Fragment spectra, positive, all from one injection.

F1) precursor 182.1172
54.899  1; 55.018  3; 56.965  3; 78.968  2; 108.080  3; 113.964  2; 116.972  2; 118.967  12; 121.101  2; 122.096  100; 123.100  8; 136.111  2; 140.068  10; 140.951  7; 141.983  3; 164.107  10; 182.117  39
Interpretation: Ion C10H16NO2+, likely [M+H]+ of C10H15NO2; structure open. (p = 0.98). Eluted at 4.1 min.
Assigned peaks: m/z 182.117 C10H16NO2+ precursor | m/z 164.107 C10H14NO+ (loss of H2O) | m/z 122.096 C8H12N+ (loss of C2H4O2)

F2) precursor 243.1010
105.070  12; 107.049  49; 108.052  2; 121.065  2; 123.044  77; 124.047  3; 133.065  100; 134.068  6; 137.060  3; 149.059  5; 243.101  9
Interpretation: [M+H]+, C15H14O3, Oc1ccc(C2COc3cc(O)ccc3C2)cc1, Equol [level 2]. Compound class: Phenylpropanoids and polyketides > Isoflavonoids. Eluted at 4.2 min.
Assigned peaks: m/z 243.101 C15H15O3+ precursor | m/z 149.059 C9H9O2+ (piece *C1COc2cc(O)ccc2C1) | m/z 137.060 C8H9O2+ (loss of C7H6O) | m/z 133.065 C9H9O+ (loss of C6H6O2) | m/z 123.044 C7H7O2+ (loss of C8H8O) | m/z 121.065 C8H9O+ (loss of C7H6O2) | m/z 107.049 C7H7O+ hydroxybenzyl | m/z 105.070 C8H9+ (loss of C7H6O3)

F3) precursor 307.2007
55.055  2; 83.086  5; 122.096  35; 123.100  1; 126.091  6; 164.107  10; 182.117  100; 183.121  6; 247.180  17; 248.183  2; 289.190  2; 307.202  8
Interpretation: Best ion formula, uncertain: C17H27N2O3+. (p = 0.51). Eluted at 4.1 min.
Assigned peaks: m/z 307.202 C17H27N2O3+ precursor | m/z 247.180 C15H23N2O+ (loss of C2H4O2) | m/z 182.117 C10H16NO2+ (loss of C7H11NO) | m/z 164.107 C10H14NO+ (loss of C7H13NO2) | m/z 126.091 C7H12NO+ (loss of C10H15NO2) | m/z 122.096 C8H12N+ (loss of C9H15NO3) | m/z 83.086 C6H11+

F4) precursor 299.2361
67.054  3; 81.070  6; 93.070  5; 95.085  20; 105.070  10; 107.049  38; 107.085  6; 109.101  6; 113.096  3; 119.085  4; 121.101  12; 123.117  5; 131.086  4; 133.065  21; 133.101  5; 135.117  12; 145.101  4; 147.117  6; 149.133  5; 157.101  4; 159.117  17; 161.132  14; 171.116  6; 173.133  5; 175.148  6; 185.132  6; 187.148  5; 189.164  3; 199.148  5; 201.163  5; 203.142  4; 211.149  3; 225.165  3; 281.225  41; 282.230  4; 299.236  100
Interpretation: Ion formula C21H31O+; adduct and structure open. Class: Steroids and steroid derivatives. (p = 1.00). Eluted at 4.1 min.
Assigned peaks: m/z 299.236 C21H31O+ precursor | m/z 281.225 C21H29+ (loss of H2O) | m/z 211.149 C16H19+ (loss of C5H12O) | m/z 203.142 C14H19O+ (loss of C7H12) | m/z 201.163 C15H21+ (loss of C6H10O) | m/z 199.148 C15H19+ (loss of C6H12O) | m/z 189.164 C14H21+ (loss of C7H10O) | m/z 187.148 C14H19+ (loss of C7H12O) | m/z 185.132 C14H17+ (loss of C7H14O) | m/z 175.148 C13H19+ (loss of C8H12O) | m/z 173.133 C13H17+ (loss of C8H14O) | m/z 171.116 C13H15+ (loss of C8H16O) | m/z 161.132 C12H17+ (loss of C9H14O) | m/z 159.117 C12H15+ (loss of C9H16O) | m/z 157.101 C12H13+ (loss of C9H18O) | m/z 149.133 C11H17+ (loss of C10H14O) | m/z 147.117 C11H15+ (loss of C10H16O) | m/z 145.101 C11H13+ (loss of C10H18O) | m/z 135.117 C10H15+ (loss of C11H16O) | m/z 133.101 C10H13+ (loss of C11H18O) | m/z 133.065 C9H9O+ (loss of C12H22) | m/z 131.086 C10H11+ (loss of C11H20O) | m/z 123.117 C9H15+ (loss of C12H16O) | m/z 121.101 C9H13+ (loss of C12H18O) | m/z 119.085 C9H11+ (loss of C12H20O) | m/z 113.096 C7H13O+ (loss of C14H18) | m/z 109.101 C8H13+ (loss of C13H18O) | m/z 107.085 C8H11+ (loss of C13H20O) | m/z 107.049 C7H7O+ (loss of C14H24) | m/z 105.070 C8H9+ (loss of C13H22O) | m/z 95.085 C7H11+ | m/z 93.070 C7H9+ | m/z 81.070 C6H9+ | m/z 67.054 C5H7+

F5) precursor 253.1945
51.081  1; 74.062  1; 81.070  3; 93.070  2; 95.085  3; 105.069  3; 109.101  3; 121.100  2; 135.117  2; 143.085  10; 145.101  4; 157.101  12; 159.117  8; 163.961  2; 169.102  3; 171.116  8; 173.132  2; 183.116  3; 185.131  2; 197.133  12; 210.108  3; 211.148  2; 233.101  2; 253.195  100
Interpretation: Ion formula C19H25+; adduct and structure open. Possibly formed in the source. (p = 1.00). Eluted at 4.0 min.
Assigned peaks: m/z 253.195 C19H25+ precursor | m/z 211.148 C16H19+ (loss of C3H6) | m/z 197.133 C15H17+ (loss of C4H8) | m/z 183.116 C14H15+ (loss of C5H10) | m/z 173.132 C13H17+ (loss of C6H8) | m/z 171.116 C13H15+ (loss of C6H10) | m/z 159.117 C12H15+ (loss of C7H10) | m/z 157.101 C12H13+ (loss of C7H12) | m/z 145.101 C11H13+ (loss of C8H12) | m/z 143.085 C11H11+ (loss of C8H14) | m/z 135.117 C10H15+ (loss of C9H10) | m/z 121.100 C9H13+ (loss of C10H12) | m/z 109.101 C8H13+ (loss of C11H12) | m/z 105.069 C8H9+ (loss of C11H16) | m/z 95.085 C7H11+ (loss of C12H14) | m/z 93.070 C7H9+ (loss of C12H16) | m/z 81.070 C6H9+ (loss of C13H16)

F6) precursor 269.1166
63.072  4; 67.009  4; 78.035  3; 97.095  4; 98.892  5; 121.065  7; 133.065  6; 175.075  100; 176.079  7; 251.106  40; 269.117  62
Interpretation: Ion formula C17H17O3+; adduct and structure open. (p = 1.00). Eluted at 4.1 min.
Assigned peaks: m/z 269.117 C17H17O3+ precursor | m/z 251.106 C17H15O2+ (loss of H2O) | m/z 175.075 C11H11O2+ (loss of C6H6O) | m/z 133.065 C9H9O+ (loss of C8H8O2) | m/z 121.065 C8H9O+ (loss of C9H8O2)
Chance of each structure: Diphenolic acid, CC(CCC(=O)O)(c1ccc(O)cc1)c1ccc(O)cc1 as [M+H-H2O]+ (0.29) | CC(=O)C(=Cc1ccc(O)cc1)Cc1ccc(O)cc1 as [M+H]+ (0.06) | not listed (0.65)

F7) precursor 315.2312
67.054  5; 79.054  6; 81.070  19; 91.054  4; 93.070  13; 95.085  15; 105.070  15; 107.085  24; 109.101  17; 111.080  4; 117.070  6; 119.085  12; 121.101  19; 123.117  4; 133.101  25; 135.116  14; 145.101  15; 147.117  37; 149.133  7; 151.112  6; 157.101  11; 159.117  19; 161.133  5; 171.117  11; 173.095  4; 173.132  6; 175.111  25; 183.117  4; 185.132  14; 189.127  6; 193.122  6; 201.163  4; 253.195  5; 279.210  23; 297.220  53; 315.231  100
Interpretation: Level 3: related to the [M+H-H2O]+ ion of 9-acetyl-17-hydroxy-10,14-dimethyl-20-oxahexacyclo[11.9.0.0<2,10>.0<4,9>.0<14, 19>.0<19,21>]docosane, CC(=O)C12CCCCC1CC1C3CC4OC45CC(O)CCC5(C)C3CCC12C, with -C4H6 (-54.0470 Da). Ion formula C21H31O2+. The formula is firmer than the structure. Eluted at 4.0 min.
Assigned peaks: m/z 315.231 C21H31O2+ precursor | m/z 297.220 C21H29O+ (loss of H2O) | m/z 279.210 C21H27+ (loss of 2 H2O) | m/z 253.195 C19H25+ (loss of C2H6O2) | m/z 201.163 C15H21+ (loss of C6H10O2) | m/z 189.127 C13H17O+ (loss of C8H14O) | m/z 185.132 C14H17+ (loss of C7H14O2) | m/z 183.117 C14H15+ (loss of C7H16O2) | m/z 173.132 C13H17+ (loss of C8H14O2) | m/z 171.117 C13H15+ (loss of C8H16O2) | m/z 161.133 C12H17+ (loss of C9H14O2) | m/z 159.117 C12H15+ (loss of C9H16O2) | m/z 157.101 C12H13+ (loss of C9H18O2) | m/z 151.112 C10H15O+ (loss of C11H16O) | m/z 149.133 C11H17+ (loss of C10H14O2) | m/z 147.117 C11H15+ (loss of C10H16O2) | m/z 145.101 C11H13+ (loss of C10H18O2) | m/z 135.116 C10H15+ (loss of C11H16O2) | m/z 133.101 C10H13+ (loss of C11H18O2) | m/z 121.101 C9H13+ (loss of C12H18O2) | m/z 119.085 C9H11+ (loss of C12H20O2) | m/z 117.070 C9H9+ (loss of C12H22O2) | m/z 109.101 C8H13+ | m/z 107.085 C8H11+ | m/z 105.070 C8H9+ | m/z 95.085 C7H11+ | m/z 93.070 C7H9+ | m/z 91.054 C7H7+ | m/z 81.070 C6H9+ | m/z 79.054 C6H7+ | m/z 67.054 C5H7+

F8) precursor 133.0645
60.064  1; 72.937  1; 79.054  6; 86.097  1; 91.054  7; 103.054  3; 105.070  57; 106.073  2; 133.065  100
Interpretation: Ion formula C9H9O+; adduct and structure open. (p = 1.00). Eluted at 4.2 min.
Assigned peaks: m/z 133.065 C9H9O+ precursor | m/z 105.070 C8H9+ (loss of CO) | m/z 103.054 C8H7+ (loss of CH2O) | m/z 91.054 C7H7+ (loss of C2H2O) | m/z 79.054 C6H7+ (loss of C3H2O)

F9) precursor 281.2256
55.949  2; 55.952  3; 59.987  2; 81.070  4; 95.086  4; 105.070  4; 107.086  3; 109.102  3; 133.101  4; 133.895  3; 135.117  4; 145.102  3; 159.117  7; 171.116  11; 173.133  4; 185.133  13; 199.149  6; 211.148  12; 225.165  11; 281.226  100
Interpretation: Ion formula C21H29+; adduct and structure open. (p = 1.00). Eluted at 4.0 min.
Assigned peaks: m/z 281.226 C21H29+ precursor | m/z 211.148 C16H19+ (loss of C5H10) | m/z 199.149 C15H19+ (loss of C6H10) | m/z 185.133 C14H17+ (loss of C7H12) | m/z 173.133 C13H17+ (loss of C8H12) | m/z 171.116 C13H15+ (loss of C8H14) | m/z 159.117 C12H15+ (loss of C9H14) | m/z 145.102 C11H13+ (loss of C10H16) | m/z 135.117 C10H15+ (loss of C11H14) | m/z 133.101 C10H13+ (loss of C11H16) | m/z 109.102 C8H13+ (loss of C13H16) | m/z 107.086 C8H11+ (loss of C13H18) | m/z 105.070 C8H9+ (loss of C13H20) | m/z 95.086 C7H11+ (loss of C14H18) | m/z 81.070 C6H9+

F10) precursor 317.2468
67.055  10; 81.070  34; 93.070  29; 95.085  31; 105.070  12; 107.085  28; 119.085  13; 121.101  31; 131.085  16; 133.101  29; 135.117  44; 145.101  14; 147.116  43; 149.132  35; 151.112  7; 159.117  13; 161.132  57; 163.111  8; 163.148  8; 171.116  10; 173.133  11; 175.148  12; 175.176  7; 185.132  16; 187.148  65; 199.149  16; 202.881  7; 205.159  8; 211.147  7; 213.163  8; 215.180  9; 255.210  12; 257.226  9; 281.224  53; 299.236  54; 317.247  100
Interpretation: Ion C21H33O2+, likely [M+H]+ of C21H32O2; structure open. Class: Steroids and steroid derivatives. (p = 0.81). Eluted at 4.0 min.
Assigned peaks: m/z 317.247 C21H33O2+ precursor | m/z 299.236 C21H31O+ (loss of H2O) | m/z 257.226 C19H29+ (loss of C2H4O2) | m/z 255.210 C19H27+ (loss of C2H6O2) | m/z 215.180 C16H23+ (loss of C5H10O2) | m/z 213.163 C16H21+ (loss of C5H12O2) | m/z 205.159 C14H21O+ (loss of C7H12O) | m/z 199.149 C15H19+ (loss of C6H14O2) | m/z 187.148 C14H19+ (loss of C7H14O2) | m/z 185.132 C14H17+ (loss of C7H16O2) | m/z 175.148 C13H19+ (loss of C8H14O2) | m/z 173.133 C13H17+ (loss of C8H16O2) | m/z 171.116 C13H15+ (loss of C8H18O2) | m/z 163.148 C12H19+ (loss of C9H14O2) | m/z 163.111 C11H15O+ (loss of C10H18O) | m/z 161.132 C12H17+ (loss of C9H16O2) | m/z 159.117 C12H15+ (loss of C9H18O2) | m/z 151.112 C10H15O+ (loss of C11H18O) | m/z 149.132 C11H17+ (loss of C10H16O2) | m/z 147.116 C11H15+ (loss of C10H18O2) | m/z 145.101 C11H13+ (loss of C10H20O2) | m/z 135.117 C10H15+ (loss of C11H18O2) | m/z 133.101 C10H13+ (loss of C11H20O2) | m/z 131.085 C10H11+ (loss of C11H22O2) | m/z 121.101 C9H13+ (loss of C12H20O2) | m/z 119.085 C9H11+ (loss of C12H22O2) | m/z 107.085 C8H11+ | m/z 105.070 C8H9+ | m/z 95.085 C7H11+ | m/z 93.070 C7H9+ | m/z 81.070 C6H9+ | m/z 67.055 C5H7+
Chance of each structure: CC(=O)C1=CCC2C3CCC4CC(O)CCC4(C)C3CCC12C as [M+H]+ (0.23) | CC(=O)C1(O)CCC2C3CCC4CC(O)CCC4(C)C3CCC21C as [M+H-H2O]+ (0.05) | 3alpha,12alpha-Dihydroxy-5beta-pregnan-20-one, CC(=O)C1CCC2C3CCC4CC(O)CCC4(C)C3CC(O)C12C as [M+H-H2O]+ (0.03) | not listed (0.69)

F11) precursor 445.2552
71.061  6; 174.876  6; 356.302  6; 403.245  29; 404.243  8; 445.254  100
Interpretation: Ion formula C24H38NaO6+; adduct and structure open. (p = 0.92). Eluted at 4.0 min.
Assigned peaks: m/z 445.254 C24H38NaO6+ precursor | m/z 403.245 C22H36NaO5+ (loss of C2H2O)
Chance of each structure for C24H38O6 [M+Na]+: CCCCCCCCCCCC(Cc1cc(O)cc(OC)c1OC(C)=O)OC(C)=O (0.12) | not listed (0.88)

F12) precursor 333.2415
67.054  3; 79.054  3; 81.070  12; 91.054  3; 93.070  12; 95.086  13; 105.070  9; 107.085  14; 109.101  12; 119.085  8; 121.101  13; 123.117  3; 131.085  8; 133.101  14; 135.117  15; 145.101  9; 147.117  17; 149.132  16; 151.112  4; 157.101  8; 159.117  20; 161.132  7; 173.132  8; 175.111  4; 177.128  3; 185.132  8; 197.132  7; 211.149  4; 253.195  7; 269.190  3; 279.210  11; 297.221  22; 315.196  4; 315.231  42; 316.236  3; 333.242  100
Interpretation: Ion formula C21H33O3+; adduct and structure open. Class: Steroids and steroid derivatives. (p = 1.00). Eluted at 3.9 min.
Assigned peaks: m/z 333.242 C21H33O3+ precursor | m/z 315.231 C21H31O2+ (loss of H2O) | m/z 297.221 C21H29O+ (loss of 2 H2O) | m/z 279.210 C21H27+ (loss of 3 H2O) | m/z 269.190 C19H25O+ (loss of C2H8O2) | m/z 253.195 C19H25+ (loss of C2H8O3) | m/z 185.132 C14H17+ (loss of C7H16O3) | m/z 175.111 C12H15O+ (loss of C9H18O2) | m/z 173.132 C13H17+ (loss of C8H16O3) | m/z 161.132 C12H17+ (loss of C9H16O3) | m/z 159.117 C12H15+ (loss of C9H18O3) | m/z 157.101 C12H13+ (loss of C9H20O3) | m/z 151.112 C10H15O+ (loss of C11H18O2) | m/z 149.132 C11H17+ (loss of C10H16O3) | m/z 147.117 C11H15+ (loss of C10H18O3) | m/z 145.101 C11H13+ (loss of C10H20O3) | m/z 135.117 C10H15+ (loss of C11H18O3) | m/z 133.101 C10H13+ | m/z 131.085 C10H11+ | m/z 123.117 C9H15+ | m/z 121.101 C9H13+ | m/z 119.085 C9H11+ | m/z 109.101 C8H13+ | m/z 107.085 C8H11+ | m/z 105.070 C8H9+ | m/z 95.086 C7H11+ | m/z 93.070 C7H9+ | m/z 91.054 C7H7+ | m/z 81.070 C6H9+ | m/z 79.054 C6H7+ | m/z 67.054 C5H7+

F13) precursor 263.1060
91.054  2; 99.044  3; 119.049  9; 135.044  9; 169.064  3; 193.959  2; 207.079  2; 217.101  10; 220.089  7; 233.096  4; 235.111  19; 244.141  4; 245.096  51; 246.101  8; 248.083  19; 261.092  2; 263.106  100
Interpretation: Ion formula C18H15O2+; adduct and structure open. (p = 1.00). Eluted at 4.3 min.
Assigned peaks: m/z 263.106 C18H15O2+ precursor | m/z 248.083 C17H12O2+• | m/z 245.096 C18H13O+ (loss of H2O) | m/z 235.111 C17H15O+ (loss of CO) | m/z 233.096 C17H13O+ (loss of CH2O) | m/z 217.101 C17H13+ (loss of CH2O2) | m/z 207.079 C15H11O+ (loss of C3H4O) | m/z 169.064 C12H9O+ (loss of C6H6O) | m/z 135.044 C8H7O2+ (loss of C10H8) | m/z 119.049 C8H7O+ (loss of C10H8O) | m/z 99.044 C5H7O2+ (loss of C13H8)

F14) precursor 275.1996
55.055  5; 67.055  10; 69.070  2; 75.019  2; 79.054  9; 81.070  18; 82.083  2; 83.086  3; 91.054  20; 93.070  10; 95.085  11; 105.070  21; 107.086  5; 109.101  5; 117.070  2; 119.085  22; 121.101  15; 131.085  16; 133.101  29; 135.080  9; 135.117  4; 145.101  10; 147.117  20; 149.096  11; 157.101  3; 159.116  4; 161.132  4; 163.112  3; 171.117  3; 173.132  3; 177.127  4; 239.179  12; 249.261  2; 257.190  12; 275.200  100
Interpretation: Ion formula C18H27O2+; adduct and structure open. Class: Fatty Acyls. (p = 1.00). Eluted at 4.3 min.
Assigned peaks: m/z 275.200 C18H27O2+ precursor | m/z 257.190 C18H25O+ (loss of H2O) | m/z 239.179 C18H23+ (loss of 2 H2O) | m/z 177.127 C12H17O+ (loss of C6H10O) | m/z 173.132 C13H17+ (loss of C5H10O2) | m/z 171.117 C13H15+ (loss of C5H12O2) | m/z 163.112 C11H15O+ (loss of C7H12O) | m/z 161.132 C12H17+ (loss of C6H10O2) | m/z 159.116 C12H15+ (loss of C6H12O2) | m/z 157.101 C12H13+ (loss of C6H14O2) | m/z 149.096 C10H13O+ (loss of C8H14O) | m/z 147.117 C11H15+ (loss of C7H12O2) | m/z 145.101 C11H13+ (loss of C7H14O2) | m/z 135.117 C10H15+ (loss of C8H12O2) | m/z 135.080 C9H11O+ (loss of C9H16O) | m/z 133.101 C10H13+ (loss of C8H14O2) | m/z 131.085 C10H11+ (loss of C8H16O2) | m/z 121.101 C9H13+ (loss of C9H14O2) | m/z 119.085 C9H11+ (loss of C9H16O2) | m/z 117.070 C9H9+ (loss of C9H18O2) | m/z 109.101 C8H13+ (loss of C10H14O2) | m/z 107.086 C8H11+ (loss of C10H16O2) | m/z 105.070 C8H9+ (loss of C10H18O2) | m/z 95.085 C7H11+ (loss of C11H16O2) | m/z 93.070 C7H9+ (loss of C11H18O2) | m/z 91.054 C7H7+ (loss of C11H20O2) | m/z 83.086 C6H11+ (loss of C12H16O2) | m/z 81.070 C6H9+ (loss of C12H18O2) | m/z 79.054 C6H7+ (loss of C12H20O2) | m/z 69.070 C5H9+ | m/z 67.055 C5H7+ | m/z 55.055 C4H7+

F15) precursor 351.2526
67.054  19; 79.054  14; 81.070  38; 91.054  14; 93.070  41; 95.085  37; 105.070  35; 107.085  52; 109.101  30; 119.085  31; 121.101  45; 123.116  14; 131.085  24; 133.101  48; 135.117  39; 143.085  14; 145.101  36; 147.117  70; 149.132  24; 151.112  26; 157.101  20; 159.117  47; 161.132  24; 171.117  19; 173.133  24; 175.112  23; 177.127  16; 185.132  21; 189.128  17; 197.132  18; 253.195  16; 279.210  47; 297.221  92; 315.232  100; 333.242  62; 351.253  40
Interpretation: Ion C21H35O4+, likely [M+H]+ of C21H34O4; structure open. (p = 0.95). Eluted at 4.0 min.
Assigned peaks: m/z 351.253 C21H35O4+ precursor | m/z 333.242 C21H33O3+ (loss of H2O) | m/z 315.232 C21H31O2+ (loss of 2 H2O) | m/z 297.221 C21H29O+ (loss of 3 H2O) | m/z 279.210 C21H27+ (loss of H8O4) | m/z 253.195 C19H25+ (loss of C2H10O4) | m/z 189.128 C13H17O+ (loss of C8H18O3) | m/z 185.132 C14H17+ (loss of C7H18O4) | m/z 177.127 C12H17O+ (loss of C9H18O3) | m/z 175.112 C12H15O+ (loss of C9H20O3) | m/z 173.133 C13H17+ (loss of C8H18O4) | m/z 171.117 C13H15+ (loss of C8H20O4) | m/z 161.132 C12H17+ (loss of C9H18O4) | m/z 159.117 C12H15+ (loss of C9H20O4) | m/z 157.101 C12H13+ (loss of C9H22O4) | m/z 151.112 C10H15O+ | m/z 149.132 C11H17+ | m/z 147.117 C11H15+ | m/z 145.101 C11H13+ | m/z 143.085 C11H11+ | m/z 135.117 C10H15+ | m/z 133.101 C10H13+ | m/z 131.085 C10H11+ | m/z 123.116 C9H15+ | m/z 121.101 C9H13+ | m/z 119.085 C9H11+ | m/z 109.101 C8H13+ | m/z 107.085 C8H11+ | m/z 105.070 C8H9+ | m/z 95.085 C7H11+ | m/z 93.070 C7H9+ | m/z 91.054 C7H7+ | m/z 81.070 C6H9+ | m/z 79.054 C6H7+ | m/z 67.054 C5H7+
Chance of each structure for C21H34O4 [M+H]+: 3alpha,20alpha,21-Trihydroxy-5beta-pregnane-11-one, CC12CC(=O)C3C(CCC4CC(O)CCC43C)C1CCC2C(O)CO (0.30) | Pregnanetriolone, CC(O)C1(O)CCC2C3CCC4CC(O)CCC4(C)C3C(=O)CC21C (0.07) | not listed (0.63)

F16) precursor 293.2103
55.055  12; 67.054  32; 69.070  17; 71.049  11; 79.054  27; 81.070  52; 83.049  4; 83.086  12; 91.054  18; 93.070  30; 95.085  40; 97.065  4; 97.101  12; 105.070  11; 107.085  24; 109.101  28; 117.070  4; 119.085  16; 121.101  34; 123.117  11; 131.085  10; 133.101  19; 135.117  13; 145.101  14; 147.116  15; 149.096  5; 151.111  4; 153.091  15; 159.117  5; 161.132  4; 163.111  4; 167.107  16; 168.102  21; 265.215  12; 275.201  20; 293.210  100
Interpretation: Ion formula C18H29O3+; adduct and structure open. Class: Fatty Acyls. (p = 1.00). Eluted at 4.3 min.
Assigned peaks: m/z 293.210 C18H29O3+ precursor | m/z 275.201 C18H27O2+ (loss of H2O) | m/z 265.215 C17H29O2+ (loss of CO) | m/z 167.107 C10H15O2+ (loss of C8H14O) | m/z 163.111 C11H15O+ (loss of C7H14O2) | m/z 161.132 C12H17+ (loss of C6H12O3) | m/z 159.117 C12H15+ (loss of C6H14O3) | m/z 153.091 C9H13O2+ (loss of C9H16O) | m/z 151.111 C10H15O+ (loss of C8H14O2) | m/z 149.096 C10H13O+ (loss of C8H16O2) | m/z 147.116 C11H15+ (loss of C7H14O3) | m/z 145.101 C11H13+ (loss of C7H16O3) | m/z 135.117 C10H15+ (loss of C8H14O3) | m/z 133.101 C10H13+ (loss of C8H16O3) | m/z 131.085 C10H11+ (loss of C8H18O3) | m/z 123.117 C9H15+ (loss of C9H14O3) | m/z 121.101 C9H13+ (loss of C9H16O3) | m/z 119.085 C9H11+ (loss of C9H18O3) | m/z 117.070 C9H9+ (loss of C9H20O3) | m/z 109.101 C8H13+ (loss of C10H16O3) | m/z 107.085 C8H11+ (loss of C10H18O3) | m/z 105.070 C8H9+ (loss of C10H20O3) | m/z 97.101 C7H13+ (loss of C11H16O3) | m/z 97.065 C6H9O+ (loss of C12H20O2) | m/z 95.085 C7H11+ (loss of C11H18O3) | m/z 93.070 C7H9+ | m/z 91.054 C7H7+ | m/z 83.086 C6H11+ | m/z 83.049 C5H7O+ | m/z 81.070 C6H9+ | m/z 79.054 C6H7+ | m/z 71.049 C4H7O+ | m/z 69.070 C5H9+ | m/z 67.054 C5H7+ | m/z 55.055 C4H7+

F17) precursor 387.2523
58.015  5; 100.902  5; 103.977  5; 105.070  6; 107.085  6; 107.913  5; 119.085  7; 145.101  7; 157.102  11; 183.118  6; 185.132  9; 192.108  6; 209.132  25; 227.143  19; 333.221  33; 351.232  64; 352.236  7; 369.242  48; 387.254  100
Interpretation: Ion formula C24H35O4+; adduct and structure open. Class: Steroids and steroid derivatives. (p = 1.00). Eluted at 4.0 min.
Assigned peaks: m/z 387.254 C24H35O4+ precursor | m/z 369.242 C24H33O3+ (loss of H2O) | m/z 351.232 C24H31O2+ (loss of 2 H2O) | m/z 333.221 C24H29O+ (loss of 3 H2O) | m/z 227.143 C16H19O+ (loss of C8H16O3) | m/z 209.132 C16H17+ (loss of C8H18O4) | m/z 185.132 C14H17+ | m/z 157.102 C12H13+ | m/z 145.101 C11H13+ | m/z 119.085 C9H11+ | m/z 107.085 C8H11+ | m/z 105.070 C8H9+

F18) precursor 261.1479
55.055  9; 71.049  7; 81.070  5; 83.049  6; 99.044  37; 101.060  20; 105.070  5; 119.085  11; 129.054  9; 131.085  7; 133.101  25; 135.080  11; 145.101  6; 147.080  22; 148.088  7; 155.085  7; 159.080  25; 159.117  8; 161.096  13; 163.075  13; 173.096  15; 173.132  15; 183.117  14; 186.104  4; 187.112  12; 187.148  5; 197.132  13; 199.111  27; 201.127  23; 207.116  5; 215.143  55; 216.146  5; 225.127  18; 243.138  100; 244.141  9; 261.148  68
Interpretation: Ion C16H21O3+, likely [M+H]+ of C16H20O3; structure open. (p = 0.81). Eluted at 4.3 min.
Assigned peaks: m/z 261.148 C16H21O3+ precursor | m/z 243.138 C16H19O2+ (loss of H2O) | m/z 225.127 C16H17O+ (loss of 2 H2O) | m/z 215.143 C15H19O+ (loss of CH2O2) | m/z 207.116 C16H15+ (loss of 3 H2O) | m/z 201.127 C14H17O+ (loss of C2H4O2) | m/z 199.111 C14H15O+ (loss of C2H6O2) | m/z 197.132 C15H17+ (loss of CH2O2 + H2O) | m/z 187.148 C14H19+ (loss of C2H2O3) | m/z 187.112 C13H15O+ (loss of C3H6O2) | m/z 183.117 C14H15+ (loss of C2H6O3) | m/z 173.132 C13H17+ (loss of C3H4O3) | m/z 173.096 C12H13O+ (loss of C4H8O2) | m/z 163.075 C10H11O2+ (loss of C6H10O) | m/z 161.096 C11H13O+ (loss of C5H8O2) | m/z 159.117 C12H15+ (loss of C4H6O3) | m/z 159.080 C11H11O+ (loss of C5H10O2) | m/z 155.085 C12H11+ (loss of C4H10O3) | m/z 147.080 C10H11O+ (loss of C6H10O2) | m/z 145.101 C11H13+ (loss of C5H8O3) | m/z 135.080 C9H11O+ (loss of C7H10O2) | m/z 133.101 C10H13+ (loss of C6H8O3) | m/z 131.085 C10H11+ (loss of C6H10O3) | m/z 129.054 C6H9O3+ (loss of C10H12) | m/z 119.085 C9H11+ (loss of C7H10O3) | m/z 105.070 C8H9+ (loss of C8H12O3) | m/z 101.060 C5H9O2+ (loss of C11H12O) | m/z 99.044 C5H7O2+ (loss of C11H14O) | m/z 83.049 C5H7O+ (loss of C11H14O2) | m/z 81.070 C6H9+ (loss of C10H12O3) | m/z 71.049 C4H7O+ (loss of C12H14O2) | m/z 55.055 C4H7+
Chance of each structure: CC(O)C=CC1C=CC(=O)C1=CCCCCCC(=O)O as [M+H-H2O]+ (0.07) | CC=CCC1C=CC(=O)C1=CCC1CCCC(=O)O1 as [M+H]+ (0.05) | not listed (0.88)

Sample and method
Sample origin: Rattus
Instrument: Q Exactive
Preparation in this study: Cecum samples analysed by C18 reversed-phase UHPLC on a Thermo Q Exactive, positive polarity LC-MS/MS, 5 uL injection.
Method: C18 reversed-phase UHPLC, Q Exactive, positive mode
Material: cecum
Study: SEED - Rat Cecum
